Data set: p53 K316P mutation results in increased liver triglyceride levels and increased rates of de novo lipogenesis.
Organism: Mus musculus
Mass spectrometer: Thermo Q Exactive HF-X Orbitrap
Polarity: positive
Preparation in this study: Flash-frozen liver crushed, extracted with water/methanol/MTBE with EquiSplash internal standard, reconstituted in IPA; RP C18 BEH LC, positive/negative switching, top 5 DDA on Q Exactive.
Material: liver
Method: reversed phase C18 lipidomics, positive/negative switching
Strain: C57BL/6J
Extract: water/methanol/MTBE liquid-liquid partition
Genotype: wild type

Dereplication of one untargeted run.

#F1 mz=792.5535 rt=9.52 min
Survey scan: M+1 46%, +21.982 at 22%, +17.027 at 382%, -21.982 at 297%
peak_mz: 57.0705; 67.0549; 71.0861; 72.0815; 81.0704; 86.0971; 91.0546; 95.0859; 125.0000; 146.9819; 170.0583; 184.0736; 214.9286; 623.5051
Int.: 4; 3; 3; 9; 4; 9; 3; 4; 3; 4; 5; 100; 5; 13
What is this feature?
The ion is C43H80NNaO8P+. This ion alone may not settle the call.
Peaks: 95.0859 C7H11+; 86.0971 C5H12N+; 72.0815 C4H10N+

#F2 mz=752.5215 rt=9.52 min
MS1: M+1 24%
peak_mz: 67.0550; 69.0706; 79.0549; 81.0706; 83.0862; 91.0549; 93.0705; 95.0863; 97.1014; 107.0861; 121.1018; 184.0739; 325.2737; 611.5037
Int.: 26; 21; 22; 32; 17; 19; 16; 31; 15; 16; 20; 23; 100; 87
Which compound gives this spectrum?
The ion is C42H75NO8P+.
Peaks: 325.2737 C20H37O3+; 184.0739 C5H15NO4P+; 121.1018 C9H13+; 107.0861 C8H11+; 97.1014 C7H13+; 95.0863 C7H11+; 93.0705 C7H9+; 91.0549 C7H7+; 83.0862 C6H11+; 81.0706 C6H9+; 79.0549 C6H7+; 69.0706 C5H9+; 67.0550 C5H7+

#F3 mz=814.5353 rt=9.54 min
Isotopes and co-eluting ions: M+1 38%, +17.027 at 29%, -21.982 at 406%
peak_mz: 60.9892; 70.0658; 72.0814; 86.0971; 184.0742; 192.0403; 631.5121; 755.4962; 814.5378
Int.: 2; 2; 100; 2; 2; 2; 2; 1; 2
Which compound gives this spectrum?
Best ion formula, uncertain: C45H78NNaO8P+.
Peaks: 814.5378 precursor; 72.0814 C4H10N+

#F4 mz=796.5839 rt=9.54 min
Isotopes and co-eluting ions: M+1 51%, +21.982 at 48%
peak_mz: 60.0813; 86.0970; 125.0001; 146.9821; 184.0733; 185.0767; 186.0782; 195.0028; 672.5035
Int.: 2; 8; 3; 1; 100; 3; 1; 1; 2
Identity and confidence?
The ion is C45H83NO8P+.
Peaks: 184.0733 C5H15NO4P+; 86.0970 C5H12N+

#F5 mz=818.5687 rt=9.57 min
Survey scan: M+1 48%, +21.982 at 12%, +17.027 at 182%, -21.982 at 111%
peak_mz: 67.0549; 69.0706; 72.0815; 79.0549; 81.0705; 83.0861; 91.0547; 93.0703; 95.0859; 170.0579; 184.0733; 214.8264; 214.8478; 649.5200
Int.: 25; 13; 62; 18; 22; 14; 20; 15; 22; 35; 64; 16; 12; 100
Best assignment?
Best ion formula, uncertain: C45H82NNaO8P+.
Peaks: 95.0859 C7H11+; 93.0703 C7H9+; 91.0547 C7H7+; 83.0861 C6H11+; 81.0705 C6H9+; 79.0549 C6H7+; 72.0815 C4H10N+; 69.0706 C5H9+; 67.0549 C5H7+

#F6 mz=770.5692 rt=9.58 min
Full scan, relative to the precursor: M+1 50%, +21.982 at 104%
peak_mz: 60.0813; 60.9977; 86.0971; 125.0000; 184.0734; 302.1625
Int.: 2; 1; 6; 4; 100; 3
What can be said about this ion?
The ion is C43H81NO8P+.
Peaks: 184.0734 C5H15NO4P+; 86.0971 C5H12N+

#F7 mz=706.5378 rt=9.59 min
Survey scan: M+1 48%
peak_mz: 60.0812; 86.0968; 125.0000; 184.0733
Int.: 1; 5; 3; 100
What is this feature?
[M+H]+ of PC 30:0, C38H76NO8P.
Peaks: 184.0733 C5H15NO4P+; 86.0968 C5H12N+

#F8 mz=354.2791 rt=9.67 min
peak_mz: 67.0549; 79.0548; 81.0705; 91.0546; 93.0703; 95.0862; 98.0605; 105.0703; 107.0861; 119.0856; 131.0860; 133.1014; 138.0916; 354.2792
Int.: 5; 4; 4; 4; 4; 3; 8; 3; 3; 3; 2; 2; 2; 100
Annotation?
Best ion formula, uncertain: C24H36NO+.
Peaks: 354.2792 precursor; 138.0916 C8H12NO+; 133.1014 C10H13+; 131.0860 C10H11+; 119.0856 C9H11+; 107.0861 C8H11+; 105.0703 C8H9+; 98.0605 C5H8NO+; 95.0862 C7H11+; 93.0703 C7H9+; 91.0546 C7H7+; 81.0705 C6H9+; 79.0548 C6H7+; 67.0549 C5H7+

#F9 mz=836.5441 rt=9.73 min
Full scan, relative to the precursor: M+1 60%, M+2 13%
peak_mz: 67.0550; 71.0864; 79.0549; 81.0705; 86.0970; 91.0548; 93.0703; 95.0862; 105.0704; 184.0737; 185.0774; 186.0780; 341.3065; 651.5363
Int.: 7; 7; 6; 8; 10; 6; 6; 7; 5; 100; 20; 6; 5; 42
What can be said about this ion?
Lipid: PS 40:6 (C46H78NO10P, [M+H]+).
Peaks: 341.3065 C21H41O3+; 105.0704 C8H9+; 95.0862 C7H11+; 93.0703 C7H9+; 91.0548 C7H7+; 81.0705 C6H9+; 79.0549 C6H7+; 71.0864 C5H11+; 67.0550 C5H7+

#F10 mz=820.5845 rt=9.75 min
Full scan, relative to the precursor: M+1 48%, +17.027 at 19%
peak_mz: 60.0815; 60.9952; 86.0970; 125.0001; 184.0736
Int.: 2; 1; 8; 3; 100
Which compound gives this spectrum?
The ion is C47H83NO8P+. Likely class: Glycerophospholipids.
Peaks: 184.0736 C5H15NO4P+; 86.0970 C5H12N+

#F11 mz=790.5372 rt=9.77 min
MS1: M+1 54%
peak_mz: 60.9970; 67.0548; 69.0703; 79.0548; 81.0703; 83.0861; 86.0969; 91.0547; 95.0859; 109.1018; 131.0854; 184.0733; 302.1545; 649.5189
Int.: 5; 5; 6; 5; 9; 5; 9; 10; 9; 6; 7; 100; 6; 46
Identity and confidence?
The ion is C45H77NO8P+.
Peaks: 302.1545 C21H20NO+; 184.0733 C5H15NO4P+; 131.0854 C10H11+; 109.1018 C8H13+; 95.0859 C7H11+; 91.0547 C7H7+; 86.0969 C5H12N+; 83.0861 C6H11+; 81.0703 C6H9+; 79.0548 C6H7+; 69.0703 C5H9+; 67.0548 C5H7+

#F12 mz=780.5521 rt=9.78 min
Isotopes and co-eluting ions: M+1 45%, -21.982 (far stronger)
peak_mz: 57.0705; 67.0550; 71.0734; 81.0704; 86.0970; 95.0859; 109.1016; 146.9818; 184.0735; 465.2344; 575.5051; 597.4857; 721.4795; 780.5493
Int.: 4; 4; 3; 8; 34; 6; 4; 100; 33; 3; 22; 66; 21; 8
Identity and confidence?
C42H80NNaO8P+; most likely C42H80NO8P as [M+Na]+. No structure assigned.
Peaks: 780.5493 precursor; 721.4795 C39H71NaO8P+ (loss of C3H9N); 146.9818 C2H5NaO4P+; 109.1016 C8H13+; 95.0859 C7H11+; 86.0970 C5H12N+; 81.0704 C6H9+; 57.0705 C4H9+

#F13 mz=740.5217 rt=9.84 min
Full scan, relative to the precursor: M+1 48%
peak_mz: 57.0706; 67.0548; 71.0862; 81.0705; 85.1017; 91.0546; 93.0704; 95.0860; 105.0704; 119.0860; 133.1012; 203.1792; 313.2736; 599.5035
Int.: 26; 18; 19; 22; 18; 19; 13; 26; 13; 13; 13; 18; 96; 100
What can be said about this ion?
The ion is C41H75NO8P+.
Peaks: 599.5035 C39H67O4+; 203.1792 C15H23+; 133.1012 C10H13+; 119.0860 C9H11+; 105.0704 C8H9+; 95.0860 C7H11+; 93.0704 C7H9+; 91.0546 C7H7+; 85.1017 C6H13+; 81.0705 C6H9+; 71.0862 C5H11+; 67.0548 C5H7+; 57.0706 C4H9+

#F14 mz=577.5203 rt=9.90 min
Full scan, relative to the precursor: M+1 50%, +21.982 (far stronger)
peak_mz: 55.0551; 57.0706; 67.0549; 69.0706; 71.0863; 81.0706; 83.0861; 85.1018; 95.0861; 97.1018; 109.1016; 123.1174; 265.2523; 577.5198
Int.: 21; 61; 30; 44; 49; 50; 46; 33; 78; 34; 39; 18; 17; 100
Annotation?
The ion is C37H69O4+.
Peaks: 577.5198 precursor; 123.1174 C9H15+; 109.1016 C8H13+; 97.1018 C7H13+; 95.0861 C7H11+; 85.1018 C6H13+; 83.0861 C6H11+; 81.0706 C6H9+; 71.0863 C5H11+; 69.0706 C5H9+; 67.0549 C5H7+; 57.0706 C4H9+; 55.0551 C4H7+

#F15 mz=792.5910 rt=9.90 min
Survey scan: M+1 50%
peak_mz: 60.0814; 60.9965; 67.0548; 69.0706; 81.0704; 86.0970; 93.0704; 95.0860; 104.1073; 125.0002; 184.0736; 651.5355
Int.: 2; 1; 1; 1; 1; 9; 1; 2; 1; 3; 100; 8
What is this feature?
Lipid: PC O-38:6 (C46H82NO7P, [M+H]+).
Peaks: 184.0736 C5H15NO4P+; 86.0970 C5H12N+

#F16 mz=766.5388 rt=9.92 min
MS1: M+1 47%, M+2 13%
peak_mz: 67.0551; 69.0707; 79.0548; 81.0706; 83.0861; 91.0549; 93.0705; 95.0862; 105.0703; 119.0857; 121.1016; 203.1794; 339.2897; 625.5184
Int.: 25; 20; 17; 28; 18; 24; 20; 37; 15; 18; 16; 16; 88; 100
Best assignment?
Lipid: PE 38:5 (C43H76NO8P, [M+H]+).
Peaks: 339.2897 C21H39O3+; 203.1794 C15H23+; 121.1016 C9H13+; 119.0857 C9H11+; 105.0703 C8H9+; 95.0862 C7H11+; 93.0705 C7H9+; 91.0549 C7H7+; 83.0861 C6H11+; 81.0706 C6H9+; 79.0548 C6H7+; 69.0707 C5H9+; 67.0551 C5H7+

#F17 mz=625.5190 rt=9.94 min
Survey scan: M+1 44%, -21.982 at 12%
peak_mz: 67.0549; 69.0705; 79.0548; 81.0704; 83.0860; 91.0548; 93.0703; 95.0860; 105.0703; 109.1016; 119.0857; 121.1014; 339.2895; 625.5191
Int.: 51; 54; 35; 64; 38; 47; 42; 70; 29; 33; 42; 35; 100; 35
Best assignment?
The ion is C41H69O4+.
Peaks: 625.5191 precursor; 339.2895 C21H39O3+; 121.1014 C9H13+; 119.0857 C9H11+; 109.1016 C8H13+; 105.0703 C8H9+; 95.0860 C7H11+; 93.0703 C7H9+; 91.0548 C7H7+; 83.0860 C6H11+; 81.0704 C6H9+; 79.0548 C6H7+; 69.0705 C5H9+; 67.0549 C5H7+

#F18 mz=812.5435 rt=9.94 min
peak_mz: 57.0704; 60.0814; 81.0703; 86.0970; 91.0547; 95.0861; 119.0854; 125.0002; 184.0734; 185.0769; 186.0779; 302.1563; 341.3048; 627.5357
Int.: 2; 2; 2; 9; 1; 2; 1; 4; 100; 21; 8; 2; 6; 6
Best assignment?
The ion is C44H79NO10P+.
Peaks: 627.5357 C41H71O4+; 184.0734 C5H15NO4P+; 125.0002 C2H6O4P+; 86.0970 C5H12N+

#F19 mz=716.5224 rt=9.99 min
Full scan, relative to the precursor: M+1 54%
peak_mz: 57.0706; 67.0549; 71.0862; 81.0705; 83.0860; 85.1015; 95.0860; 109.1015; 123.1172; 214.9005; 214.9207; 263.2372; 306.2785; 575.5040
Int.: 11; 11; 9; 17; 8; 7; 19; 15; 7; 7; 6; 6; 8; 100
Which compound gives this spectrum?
phosphatidylethanolamine; PE 34:2; C39H74NO8P; [M+H]+.
Peaks: 575.5040 C37H67O4+; 263.2372 C18H31O+; 123.1172 C9H15+; 109.1015 C8H13+; 95.0860 C7H11+; 85.1015 C6H13+; 83.0860 C6H11+; 81.0705 C6H9+; 71.0862 C5H11+; 67.0549 C5H7+; 57.0706 C4H9+

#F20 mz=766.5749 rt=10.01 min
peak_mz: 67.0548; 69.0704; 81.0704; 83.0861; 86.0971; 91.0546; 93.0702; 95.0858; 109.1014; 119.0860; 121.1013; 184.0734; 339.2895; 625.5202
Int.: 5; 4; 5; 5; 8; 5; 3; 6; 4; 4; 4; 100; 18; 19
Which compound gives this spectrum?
The ion is C44H81NO7P+.
Peaks: 339.2895 C21H39O3+; 184.0734 C5H15NO4P+; 95.0858 C7H11+; 91.0546 C7H7+; 86.0971 C5H12N+; 83.0861 C6H11+; 81.0704 C6H9+; 67.0548 C5H7+

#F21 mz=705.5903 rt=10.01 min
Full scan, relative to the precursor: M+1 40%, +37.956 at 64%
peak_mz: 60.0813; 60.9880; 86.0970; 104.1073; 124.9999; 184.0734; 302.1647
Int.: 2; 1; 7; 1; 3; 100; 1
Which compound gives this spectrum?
[M+H]+ of SM 34:0;O2, C39H81N2O6P (rule-based lipid annotation). Only the total of carbons and double bonds is known.
Peaks: 184.0734 C5H15NO4P+; 86.0970 C5H12N+

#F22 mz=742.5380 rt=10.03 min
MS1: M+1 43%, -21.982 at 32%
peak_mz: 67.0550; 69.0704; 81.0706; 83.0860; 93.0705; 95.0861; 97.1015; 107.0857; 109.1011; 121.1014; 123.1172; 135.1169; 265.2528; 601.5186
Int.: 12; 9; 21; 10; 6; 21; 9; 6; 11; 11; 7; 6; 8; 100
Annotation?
Fragments are those of a phosphatidylethanolamine. Mass fits PE 36:3, C41H76NO8P, as [M+H]+.
Peaks: 265.2528 C18H33O+; 135.1169 C10H15+; 123.1172 C9H15+; 121.1014 C9H13+; 109.1011 C8H13+; 107.0857 C8H11+; 97.1015 C7H13+; 95.0861 C7H11+; 93.0705 C7H9+; 83.0860 C6H11+; 81.0706 C6H9+; 69.0704 C5H9+; 67.0550 C5H7+

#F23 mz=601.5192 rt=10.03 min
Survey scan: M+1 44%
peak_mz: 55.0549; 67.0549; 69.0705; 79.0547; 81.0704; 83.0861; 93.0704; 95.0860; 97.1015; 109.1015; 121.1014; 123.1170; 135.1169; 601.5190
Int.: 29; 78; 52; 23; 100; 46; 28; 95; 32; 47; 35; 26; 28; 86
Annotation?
The ion is C39H69O4+.
Peaks: 601.5190 precursor; 135.1169 C10H15+; 123.1170 C9H15+; 121.1014 C9H13+; 109.1015 C8H13+; 97.1015 C7H13+; 95.0860 C7H11+; 93.0704 C7H9+; 83.0861 C6H11+; 81.0704 C6H9+; 79.0547 C6H7+; 69.0705 C5H9+; 67.0549 C5H7+; 55.0549 C4H7+

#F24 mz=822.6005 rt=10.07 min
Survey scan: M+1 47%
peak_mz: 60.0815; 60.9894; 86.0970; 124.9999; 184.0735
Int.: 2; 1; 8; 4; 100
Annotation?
The ion is C47H85NO8P+. Likely class: Glycerophospholipids.
Peaks: 184.0735 C5H15NO4P+; 86.0970 C5H12N+

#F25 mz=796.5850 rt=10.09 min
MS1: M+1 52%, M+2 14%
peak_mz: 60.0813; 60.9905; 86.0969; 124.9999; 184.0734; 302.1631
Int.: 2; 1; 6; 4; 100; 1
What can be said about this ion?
The ion is C45H83NO8P+.
Peaks: 184.0734 C5H15NO4P+; 86.0969 C5H12N+

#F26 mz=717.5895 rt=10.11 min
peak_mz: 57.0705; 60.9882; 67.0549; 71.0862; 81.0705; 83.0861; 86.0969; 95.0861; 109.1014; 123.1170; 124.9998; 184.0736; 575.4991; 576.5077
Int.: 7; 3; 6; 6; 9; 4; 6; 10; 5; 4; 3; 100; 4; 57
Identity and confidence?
C40H82N2O6P+; most likely C40H81N2O6P as [M+H]+. No structure assigned.
Peaks: 184.0736 C5H15NO4P+; 123.1170 C9H15+; 109.1014 C8H13+; 95.0861 C7H11+; 86.0969 C5H12N+; 81.0705 C6H9+; 71.0862 C5H11+; 67.0549 C5H7+; 57.0705 C4H9+

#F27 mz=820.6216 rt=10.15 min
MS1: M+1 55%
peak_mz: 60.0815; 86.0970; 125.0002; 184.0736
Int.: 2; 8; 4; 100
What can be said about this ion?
C48H87NO7P+; most likely C48H86NO7P as [M+H]+. No structure assigned.
Peaks: 184.0736 C5H15NO4P+; 125.0002 C2H6O4P+; 86.0970 C5H12N+

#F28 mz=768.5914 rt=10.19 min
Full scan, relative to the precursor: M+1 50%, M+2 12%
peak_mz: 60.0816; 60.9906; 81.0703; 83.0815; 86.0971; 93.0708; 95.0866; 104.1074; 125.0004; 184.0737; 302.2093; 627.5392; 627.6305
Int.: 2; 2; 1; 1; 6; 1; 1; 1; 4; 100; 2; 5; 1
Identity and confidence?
[M+H]+ of PC O-36:4, C44H82NO7P (rule-based lipid annotation).
Peaks: 627.5392 C41H71O4+; 184.0737 C5H15NO4P+; 86.0971 C5H12N+

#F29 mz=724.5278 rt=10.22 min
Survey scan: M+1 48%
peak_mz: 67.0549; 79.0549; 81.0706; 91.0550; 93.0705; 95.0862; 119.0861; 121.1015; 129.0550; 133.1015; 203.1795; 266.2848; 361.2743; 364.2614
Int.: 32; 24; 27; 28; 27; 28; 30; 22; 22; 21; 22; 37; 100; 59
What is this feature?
The ion is C41H75NO7P+.
Peaks: 364.2614 C18H39NO4P+; 361.2743 C23H37O3+; 266.2848 C18H36N+; 203.1795 C15H23+; 133.1015 C10H13+; 129.0550 C6H9O3+; 121.1015 C9H13+; 119.0861 C9H11+; 95.0862 C7H11+; 93.0705 C7H9+; 91.0550 C7H7+; 81.0706 C6H9+; 79.0549 C6H7+; 67.0549 C5H7+

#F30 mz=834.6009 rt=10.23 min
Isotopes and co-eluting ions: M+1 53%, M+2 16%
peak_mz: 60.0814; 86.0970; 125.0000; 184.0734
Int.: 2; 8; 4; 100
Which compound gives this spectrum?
[M+H]+ of PC 40:6, C48H84NO8P.
Peaks: 184.0734 C5H15NO4P+; 86.0970 C5H12N+
